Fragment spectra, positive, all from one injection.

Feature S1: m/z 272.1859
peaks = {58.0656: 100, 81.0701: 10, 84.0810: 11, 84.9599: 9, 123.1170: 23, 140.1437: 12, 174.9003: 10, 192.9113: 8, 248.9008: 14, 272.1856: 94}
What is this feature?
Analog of 2,2,6,6-Tetramethyl-4-piperidinyl methacrylate (C=C(C)C(=O)OC1CC(C)(C)NC(C)(C)C1); mass difference +46.0055, +CH2O2. Ion C14H26NO4+, neutral C14H25NO4. The scaffold is a hypothesis. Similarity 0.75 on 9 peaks. Observed at 2.2 min.
Peak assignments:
  58.0656 = C3H8N+
  81.0701 = C6H9+
  84.0810 = C5H10N+
  123.1170 = C9H15+
  140.1437 = C9H18N+
  272.1856 = C14H26NO4+ precursor

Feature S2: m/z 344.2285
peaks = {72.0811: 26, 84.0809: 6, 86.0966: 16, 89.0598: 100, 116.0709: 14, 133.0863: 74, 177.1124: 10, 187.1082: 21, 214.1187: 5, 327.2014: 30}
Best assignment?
Composition C14H34NO8+; not identified further. Class: Organooxygen compounds. Observed at 2.2 min.
Peak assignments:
  89.0598 = C4H9O2+
  133.0863 = C6H13O3+
  177.1124 = C8H17O4+
  327.2014 = C14H31O8+ (NH3 lost)

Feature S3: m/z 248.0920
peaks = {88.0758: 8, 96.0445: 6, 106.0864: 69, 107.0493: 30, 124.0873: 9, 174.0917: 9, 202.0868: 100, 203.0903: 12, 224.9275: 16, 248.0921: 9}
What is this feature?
Best ion formula, uncertain: C13H14NO4+. Observed at 2.2 min.
Peak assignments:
  96.0445 = C5H6NO+
  107.0493 = C7H7O+
  174.0917 = C11H12NO+ (C2H2O3 lost)
  202.0868 = C12H12NO2+ (CH2O2 lost)
  248.0921 = C13H14NO4+ precursor

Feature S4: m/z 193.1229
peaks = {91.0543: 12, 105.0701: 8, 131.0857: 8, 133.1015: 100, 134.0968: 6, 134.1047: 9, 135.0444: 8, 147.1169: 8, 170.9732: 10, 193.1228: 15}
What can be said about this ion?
Composition C12H17O2+; not identified further. Observed at 2.3 min.
Peak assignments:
  91.0543 = C7H7+
  105.0701 = C8H9+ (C4H8O2 lost)
  131.0857 = C10H11+ (C2H6O2 lost)
  133.1015 = C10H13+ (C2H4O2 lost)
  135.0444 = C8H7O2+ (C4H10 lost)
  147.1169 = C11H15+ (CH2O2 lost)
  193.1228 = C12H17O2+ precursor

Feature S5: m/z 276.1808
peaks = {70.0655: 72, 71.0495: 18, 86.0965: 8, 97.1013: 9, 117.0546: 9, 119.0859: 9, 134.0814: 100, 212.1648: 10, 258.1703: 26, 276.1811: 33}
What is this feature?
C13H26NO5+; most likely C13H25NO5 as [M+H]+. No structure assigned. Observed at 2.3 min.
Peak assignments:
  70.0655 = C4H8N+
  71.0495 = C4H7O+
  86.0965 = C5H12N+
  97.1013 = C7H13+
  117.0546 = C5H9O3+
  119.0859 = C9H11+
  134.0814 = C5H12NO3+
  212.1648 = C12H22NO2+ (CH2O2 + H2O lost)
  258.1703 = C13H24NO4+ (H2O lost)
  276.1811 = C13H26NO5+ precursor

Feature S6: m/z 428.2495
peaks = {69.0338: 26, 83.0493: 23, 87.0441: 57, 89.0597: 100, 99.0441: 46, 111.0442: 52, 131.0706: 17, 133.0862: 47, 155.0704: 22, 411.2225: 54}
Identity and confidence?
Composition C18H38NO10+; not identified further. Observed at 2.4 min.
Peak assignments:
  69.0338 = C4H5O+
  83.0493 = C5H7O+
  87.0441 = C4H7O2+
  89.0597 = C4H9O2+
  99.0441 = C5H7O2+
  111.0442 = C6H7O2+
  131.0706 = C6H11O3+
  133.0862 = C6H13O3+
  155.0704 = C8H11O3+
  411.2225 = C18H35O10+ (NH3 lost)

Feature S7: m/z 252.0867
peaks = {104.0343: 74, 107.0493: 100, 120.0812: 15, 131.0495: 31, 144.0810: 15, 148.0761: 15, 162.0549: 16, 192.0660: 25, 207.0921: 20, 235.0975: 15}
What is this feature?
C12H14NO5+; most likely C12H13NO5 as [M+H]+. No structure assigned. Observed at 2.4 min.
Candidates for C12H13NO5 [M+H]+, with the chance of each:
  O=C(O)CC(=O)NC(CC(=O)O)c1ccccc1 (in silico) (0.20)
  none of these (0.80)
Peak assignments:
  104.0343 = C3H6NO3+
  107.0493 = C7H7O+
  120.0812 = C8H10N+
  131.0495 = C9H7O+
  144.0810 = C10H10N+
  148.0761 = C9H10NO+
  162.0549 = C9H8NO2+ (C3H6O3 lost)
  192.0660 = C10H10NO3+ (C2H4O2 lost)

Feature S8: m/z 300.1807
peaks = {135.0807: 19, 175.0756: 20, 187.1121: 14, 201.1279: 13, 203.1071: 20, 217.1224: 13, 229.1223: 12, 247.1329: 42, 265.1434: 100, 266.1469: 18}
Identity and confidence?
C15H26NO5+; most likely C15H22O5 as [M+NH4]+. No structure assigned. Observed at 2.4 min.
Peak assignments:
  135.0807 = C9H11O+
  187.1121 = C13H15O+
  201.1279 = C14H17O+ (CH9NO4 lost)
  203.1071 = C13H15O2+ (C2H11NO3 lost)
  217.1224 = C14H17O2+ (CH9NO3 lost)
  229.1223 = C15H17O2+ (H9NO3 lost)
  247.1329 = C15H19O3+ (2 H2O + NH3 lost)
  265.1434 = C15H21O4+ (H2O + NH3 lost)

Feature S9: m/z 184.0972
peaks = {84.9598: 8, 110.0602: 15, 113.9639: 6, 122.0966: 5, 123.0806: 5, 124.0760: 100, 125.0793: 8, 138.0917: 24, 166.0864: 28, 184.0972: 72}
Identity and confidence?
C9H14NO3+; most likely C9H13NO3 as [M+H]+. No structure assigned. Observed at 2.4 min.
Candidates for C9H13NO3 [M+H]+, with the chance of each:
  CC1(C)OC(=O)C2C(=O)NCCC21 (0.07)
  O=C(O)CC12CCCN1C(=O)CC2 (in silico) (0.04)
  none of these (0.89)
Peak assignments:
  110.0602 = C6H8NO+ (C3H6O2 lost)
  122.0966 = C8H12N+ (CH2O3 lost)
  123.0806 = C8H11O+ (CH3NO2 lost)
  124.0760 = C7H10NO+ (C2H4O2 lost)
  138.0917 = C8H12NO+ (CH2O2 lost)
  166.0864 = C9H12NO2+ (H2O lost)
  184.0972 = C9H14NO3+ precursor

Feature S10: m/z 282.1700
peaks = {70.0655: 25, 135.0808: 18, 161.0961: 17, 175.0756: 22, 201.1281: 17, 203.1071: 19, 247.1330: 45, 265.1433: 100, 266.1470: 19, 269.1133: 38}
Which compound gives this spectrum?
Composition C15H24NO4+; not identified further. Observed at 2.4 min.
Peak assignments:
  135.0808 = C9H11O+
  161.0961 = C11H13O+
  201.1281 = C14H17O+ (CH7NO3 lost)
  203.1071 = C13H15O2+ (C2H9NO2 lost)
  247.1330 = C15H19O3+ (H2O + NH3 lost)
  265.1433 = C15H21O4+ (NH3 lost)

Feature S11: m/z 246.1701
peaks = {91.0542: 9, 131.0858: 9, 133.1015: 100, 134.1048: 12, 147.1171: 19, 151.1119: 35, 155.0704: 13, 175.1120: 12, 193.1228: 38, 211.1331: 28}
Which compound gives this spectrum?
Composition C12H24NO4+; not identified further. Observed at 2.4 min.
Peak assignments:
  91.0542 = C7H7+
  131.0858 = C10H11+
  133.1015 = C10H13+
  147.1171 = C11H15+ (CH9NO4 lost)
  151.1119 = C10H15O+ (C2H9NO3 lost)
  175.1120 = C12H15O+ (H9NO3 lost)
  193.1228 = C12H17O2+ (2 H2O + NH3 lost)
  211.1331 = C12H19O3+ (H2O + NH3 lost)

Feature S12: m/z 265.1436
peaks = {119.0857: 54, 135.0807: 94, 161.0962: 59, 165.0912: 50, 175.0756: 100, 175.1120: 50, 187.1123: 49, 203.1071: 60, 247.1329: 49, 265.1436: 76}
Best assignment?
Composition C15H21O4+; not identified further. May be an in-source fragment of S8. Observed at 2.4 min.
Peak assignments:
  119.0857 = C9H11+
  135.0807 = C9H11O+
  161.0962 = C11H13O+
  165.0912 = C10H13O2+
  175.0756 = C11H11O2+ (C4H10O2 lost)
  175.1120 = C12H15O+ (C3H6O3 lost)
  187.1123 = C13H15O+ (C2H6O3 lost)
  203.1071 = C13H15O2+ (C2H6O2 lost)
  247.1329 = C15H19O3+ (H2O lost)
  265.1436 = C15H21O4+ precursor

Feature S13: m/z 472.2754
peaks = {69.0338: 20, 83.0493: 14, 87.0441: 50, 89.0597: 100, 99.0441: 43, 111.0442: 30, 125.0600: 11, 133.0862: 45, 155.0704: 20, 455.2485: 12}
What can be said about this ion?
C20H42NO11+; most likely C20H38O11 as [M+NH4]+. No structure assigned. Observed at 2.5 min.
Candidates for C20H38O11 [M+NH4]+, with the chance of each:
  OCCOCCOCCOCCOC1COC2C(OCCOCCOCCO)COC12 (in silico) (0.12)
  OCCOCCOCCOCCOC=COC=COCCOCCOCCOCCO (in silico) (0.03)
  none of these (0.85)
Peak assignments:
  69.0338 = C4H5O+
  83.0493 = C5H7O+
  87.0441 = C4H7O2+
  89.0597 = C4H9O2+
  99.0441 = C5H7O2+
  111.0442 = C6H7O2+
  125.0600 = C7H9O2+
  133.0862 = C6H13O3+
  155.0704 = C8H11O3+
  455.2485 = C20H39O11+ (NH3 lost)

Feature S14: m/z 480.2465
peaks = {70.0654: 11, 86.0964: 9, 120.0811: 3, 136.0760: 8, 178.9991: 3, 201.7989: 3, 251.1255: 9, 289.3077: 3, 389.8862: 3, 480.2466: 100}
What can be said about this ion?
C25H35N3NaO5+; most likely C25H35N3O5 as [M+Na]+. No structure assigned. Class: Phenols. This ion alone may not settle the call. Observed at 2.5 min.
Peak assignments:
  70.0654 = C4H8N+
  86.0964 = C5H12N+
  120.0811 = C8H10N+
  136.0760 = C8H10NO+
  251.1255 = C12H20NaO4+
  480.2466 = C25H35N3NaO5+ precursor

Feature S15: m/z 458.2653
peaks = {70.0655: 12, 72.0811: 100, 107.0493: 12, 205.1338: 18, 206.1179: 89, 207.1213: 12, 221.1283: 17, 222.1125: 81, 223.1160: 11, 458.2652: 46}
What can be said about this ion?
C25H36N3O5+; most likely C25H35N3O5 as [M+H]+. No structure assigned. Class: Phenols. Observed at 2.5 min.
Candidates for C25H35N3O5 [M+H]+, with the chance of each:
  NCCCCN(CCCNC(=O)CCc1ccc(O)cc1)C(=O)CCc1ccc(O)c(O)c1 (in silico) (0.10)
  NCCCCN(CCCNC(=O)CCc1ccc(O)c(O)c1)C(=O)CCc1ccc(O)cc1 (in silico) (0.06)
  none of these (0.84)
Peak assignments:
  70.0655 = C4H8N+
  72.0811 = C4H10N+
  107.0493 = C7H7O+
  205.1338 = C12H17N2O+
  206.1179 = C12H16NO2+
  221.1283 = C12H17N2O2+
  222.1125 = C12H16NO3+
  458.2652 = C25H36N3O5+ precursor

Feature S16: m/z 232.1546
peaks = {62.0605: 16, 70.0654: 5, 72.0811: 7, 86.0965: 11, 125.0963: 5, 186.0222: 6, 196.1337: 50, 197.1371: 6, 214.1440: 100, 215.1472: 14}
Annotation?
Composition C11H22NO4+; not identified further. Observed at 2.5 min.
Peak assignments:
  62.0605 = C2H8NO+
  70.0654 = C4H8N+
  72.0811 = C4H10N+
  86.0965 = C5H12N+
  125.0963 = C8H13O+
  196.1337 = C11H18NO2+ (2 H2O lost)
  214.1440 = C11H20NO3+ (H2O lost)

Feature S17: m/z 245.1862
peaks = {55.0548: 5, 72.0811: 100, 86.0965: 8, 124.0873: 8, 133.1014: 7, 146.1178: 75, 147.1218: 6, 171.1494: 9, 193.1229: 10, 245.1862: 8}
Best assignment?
C12H25N2O3+; most likely C12H24N2O3 as [M+H]+. No structure assigned. Class: Carboxylic acids and derivatives. Observed at 2.5 min.
Candidates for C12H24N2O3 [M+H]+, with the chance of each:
  COC(=O)C(CC(C)C)NC(=O)C(N)C(C)C (0.17)
  none of these (0.83)
Peak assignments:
  55.0548 = C4H7+
  72.0811 = C4H10N+
  86.0965 = C5H12N+
  133.1014 = C10H13+
  146.1178 = C7H16NO2+ (C5H9NO lost)
  171.1494 = C9H19N2O+ (C3H6O2 lost)
  245.1862 = C12H25N2O3+ precursor

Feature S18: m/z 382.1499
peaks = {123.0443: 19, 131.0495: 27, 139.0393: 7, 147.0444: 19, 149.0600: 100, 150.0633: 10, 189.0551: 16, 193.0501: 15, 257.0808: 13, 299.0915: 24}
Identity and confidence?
C18H24NO8+; most likely C18H20O8 as [M+NH4]+. No structure assigned. Observed at 2.6 min.
Peak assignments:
  123.0443 = C7H7O2+
  131.0495 = C9H7O+
  139.0393 = C7H7O3+
  147.0444 = C9H7O2+
  149.0600 = C9H9O2+
  189.0551 = C11H9O3+
  193.0501 = C10H9O4+
  257.0808 = C15H13O4+
  299.0915 = C17H15O5+ (CH9NO3 lost)

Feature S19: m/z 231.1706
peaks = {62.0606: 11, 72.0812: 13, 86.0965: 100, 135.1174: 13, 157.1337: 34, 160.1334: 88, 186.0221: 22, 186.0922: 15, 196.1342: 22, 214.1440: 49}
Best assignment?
C11H23N2O3+; most likely C11H22N2O3 as [M+H]+. No structure assigned. Class: Carboxylic acids and derivatives. Observed at 2.6 min.
Peak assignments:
  62.0606 = C2H8NO+
  72.0812 = C4H10N+
  86.0965 = C5H12N+
  135.1174 = C10H15+ (CH8N2O3 lost)
  157.1337 = C8H17N2O+ (C3H6O2 lost)
  160.1334 = C8H18NO2+ (C3H5NO lost)
  196.1342 = C11H18NO2+ (H2O + NH3 lost)
  214.1440 = C11H20NO3+ (NH3 lost)

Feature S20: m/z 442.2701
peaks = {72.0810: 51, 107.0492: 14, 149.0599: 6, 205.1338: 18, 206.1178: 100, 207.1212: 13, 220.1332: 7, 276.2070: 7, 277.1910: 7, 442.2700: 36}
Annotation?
C25H36N3O4+; most likely C25H35N3O4 as [M+H]+. No structure assigned. Class: Phenols. Observed at 2.6 min.
Candidates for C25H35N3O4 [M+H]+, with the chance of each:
  NCCCCN(CCCNC(=O)CCc1ccc(O)cc1)C(=O)CCc1ccc(O)cc1 (in silico) (0.17)
  O=C(CCc1ccc(O)cc1)NCCCCNCCCNC(=O)CCc1ccc(O)cc1 (in silico) (0.03)
  none of these (0.80)
Peak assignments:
  72.0810 = C4H10N+
  107.0492 = C7H7O+
  149.0599 = C9H9O2+
  205.1338 = C12H17N2O+
  206.1178 = C12H16NO2+
  220.1332 = C13H18NO2+
  276.2070 = C16H26N3O+
  277.1910 = C16H25N2O2+
  442.2700 = C25H36N3O4+ precursor

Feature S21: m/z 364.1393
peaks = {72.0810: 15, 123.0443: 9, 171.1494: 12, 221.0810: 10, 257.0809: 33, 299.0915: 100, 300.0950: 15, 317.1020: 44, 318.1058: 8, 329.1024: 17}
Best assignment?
Composition C18H22NO7+; not identified further. Observed at 2.6 min.
Peak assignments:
  123.0443 = C7H7O2+
  221.0810 = C12H13O4+
  257.0809 = C15H13O4+
  299.0915 = C17H15O5+ (CH7NO2 lost)
  317.1020 = C17H17O6+ (CH5NO lost)
  329.1024 = C18H17O6+ (H2O + NH3 lost)

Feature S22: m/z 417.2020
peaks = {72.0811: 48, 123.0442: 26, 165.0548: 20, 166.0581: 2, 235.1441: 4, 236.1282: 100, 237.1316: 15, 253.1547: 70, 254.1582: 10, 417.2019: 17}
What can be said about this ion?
C22H29N2O6+; most likely C22H28N2O6 as [M+H]+. No structure assigned. Class: Phenols. Observed at 2.6 min.
Candidates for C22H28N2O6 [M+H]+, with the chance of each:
  O=C(CCc1ccc(O)c(O)c1)NCCCCNC(=O)CCc1ccc(O)c(O)c1 (in silico) (0.20)
  O=C(CCc1ccc(O)cc1O)NCCCCNC(=O)CCc1ccc(O)cc1O (0.04)
  none of these (0.76)
Peak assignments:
  72.0811 = C4H10N+
  123.0442 = C7H7O2+
  165.0548 = C9H9O3+
  236.1282 = C13H18NO3+
  253.1547 = C13H21N2O3+
  417.2019 = C22H29N2O6+ precursor

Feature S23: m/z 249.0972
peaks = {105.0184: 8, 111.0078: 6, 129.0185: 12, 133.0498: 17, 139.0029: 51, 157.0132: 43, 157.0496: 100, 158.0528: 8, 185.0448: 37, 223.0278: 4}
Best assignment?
C10H17O7+; most likely C10H16O7 as [M+H]+. No structure assigned. Class: Carboxylic acids and derivatives. Observed at 2.7 min.
Candidates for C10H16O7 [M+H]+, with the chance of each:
  5-ethoxy-3-ethoxycarbonyl-3-hydroxy-5-oxopentanoic acid, CCOC(=O)CC(O)(CC(=O)O)C(=O)OCC (0.30)
  CCOC(=O)CC(O)(CC(=O)OCC)C(=O)O (0.29)
  2-ethoxy-2-(2-ethoxy-2-oxoethyl)butanedioic acid, CCOC(=O)CC(CC(=O)O)(OCC)C(=O)O (0.05)
  none of these (0.36)
Peak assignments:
  105.0184 = C3H5O4+
  111.0078 = C5H3O3+
  129.0185 = C5H5O4+
  133.0498 = C5H9O4+
  157.0496 = C7H9O4+ (C3H8O3 lost)
  185.0448 = C8H9O5+ (C2H8O2 lost)

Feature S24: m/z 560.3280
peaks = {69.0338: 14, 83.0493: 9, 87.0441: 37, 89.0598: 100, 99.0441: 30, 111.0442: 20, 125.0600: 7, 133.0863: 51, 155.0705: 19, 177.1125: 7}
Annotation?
C24H50NO13+; most likely C24H46O13 as [M+NH4]+. No structure assigned. Observed at 2.7 min.
Peak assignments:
  69.0338 = C4H5O+
  83.0493 = C5H7O+
  87.0441 = C4H7O2+
  89.0598 = C4H9O2+
  99.0441 = C5H7O2+
  111.0442 = C6H7O2+
  125.0600 = C7H9O2+
  133.0863 = C6H13O3+
  155.0705 = C8H11O3+
  177.1125 = C8H17O4+

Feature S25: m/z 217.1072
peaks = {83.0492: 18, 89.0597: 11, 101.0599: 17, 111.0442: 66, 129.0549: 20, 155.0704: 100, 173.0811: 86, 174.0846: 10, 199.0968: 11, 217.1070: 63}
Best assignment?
Composition C10H17O5+; not identified further. Observed at 2.7 min.
Peak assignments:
  83.0492 = C5H7O+
  89.0597 = C4H9O2+
  101.0599 = C5H9O2+
  111.0442 = C6H7O2+
  129.0549 = C6H9O3+ (C4H8O2 lost)
  155.0704 = C8H11O3+ (C2H6O2 lost)
  173.0811 = C8H13O4+ (C2H4O lost)
  199.0968 = C10H15O4+ (H2O lost)
  217.1070 = C10H17O5+ precursor

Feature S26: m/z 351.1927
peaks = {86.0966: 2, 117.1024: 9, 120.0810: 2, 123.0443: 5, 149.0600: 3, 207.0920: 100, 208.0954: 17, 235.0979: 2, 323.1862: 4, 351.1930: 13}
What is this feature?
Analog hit: Pratosartan | CCCc1nc2c(n1Cc1ccc(-c3ccccc3-c3nn[nH]n3)cc1)C(=O)CCCC2 | [M+H]+ | delta -76.0313 | -C6H4. That gives C19H22N6O ([M+H]+). The link is tentative. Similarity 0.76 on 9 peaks. Observed at 2.7 min.
Peak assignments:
  117.1024 = C5H13N2O+
  207.0920 = C14H11N2+
  235.0979 = C14H11N4+
  351.1930 = C19H23N6O+ precursor

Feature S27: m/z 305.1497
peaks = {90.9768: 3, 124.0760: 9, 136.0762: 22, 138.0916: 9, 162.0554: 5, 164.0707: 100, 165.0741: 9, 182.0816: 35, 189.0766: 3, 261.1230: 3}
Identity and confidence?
Composition C16H21N2O4+; not identified further. Observed at 2.7 min.
Peak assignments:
  124.0760 = C7H10NO+
  136.0762 = C8H10NO+
  138.0916 = C8H12NO+
  162.0554 = C9H8NO2+
  164.0707 = C9H10NO2+
  182.0816 = C9H12NO3+

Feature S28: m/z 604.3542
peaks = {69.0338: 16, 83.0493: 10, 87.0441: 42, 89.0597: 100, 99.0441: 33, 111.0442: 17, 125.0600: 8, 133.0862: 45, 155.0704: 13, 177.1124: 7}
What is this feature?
C26H54NO14+; most likely C26H50O14 as [M+NH4]+. No structure assigned. Observed at 2.7 min.
Peak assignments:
  69.0338 = C4H5O+
  83.0493 = C5H7O+
  87.0441 = C4H7O2+
  89.0597 = C4H9O2+
  99.0441 = C5H7O2+
  111.0442 = C6H7O2+
  125.0600 = C7H9O2+
  133.0862 = C6H13O3+
  155.0704 = C8H11O3+
  177.1124 = C8H17O4+

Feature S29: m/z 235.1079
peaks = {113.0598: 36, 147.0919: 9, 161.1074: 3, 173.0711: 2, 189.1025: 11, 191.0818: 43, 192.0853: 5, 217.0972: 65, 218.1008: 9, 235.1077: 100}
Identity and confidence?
Composition C12H15N2O3+; not identified further. Observed at 2.7 min.
Peak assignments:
  113.0598 = C6H9O2+
  147.0919 = C9H11N2+ (C3H4O3 lost)
  189.1025 = C11H13N2O+ (CH2O2 lost)
  191.0818 = C10H11N2O2+ (C2H4O lost)
  217.0972 = C12H13N2O2+ (H2O lost)
  235.1077 = C12H15N2O3+ precursor

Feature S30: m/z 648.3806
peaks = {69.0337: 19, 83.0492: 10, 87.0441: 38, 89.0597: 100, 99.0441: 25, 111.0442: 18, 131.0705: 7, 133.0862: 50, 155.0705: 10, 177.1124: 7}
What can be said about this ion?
C28H58NO15+; most likely C28H54O15 as [M+NH4]+. No structure assigned. Observed at 2.8 min.
Candidates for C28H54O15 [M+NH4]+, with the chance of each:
  OCCOCCOCCOCCOCCOCCOC1COC2C(OCCOCCOCCOCCOCCO)COC12 (in silico) (0.14)
  none of these (0.86)
Peak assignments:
  69.0337 = C4H5O+
  83.0492 = C5H7O+
  87.0441 = C4H7O2+
  89.0597 = C4H9O2+
  99.0441 = C5H7O2+
  111.0442 = C6H7O2+
  131.0705 = C6H11O3+
  133.0862 = C6H13O3+
  155.0705 = C8H11O3+
  177.1124 = C8H17O4+

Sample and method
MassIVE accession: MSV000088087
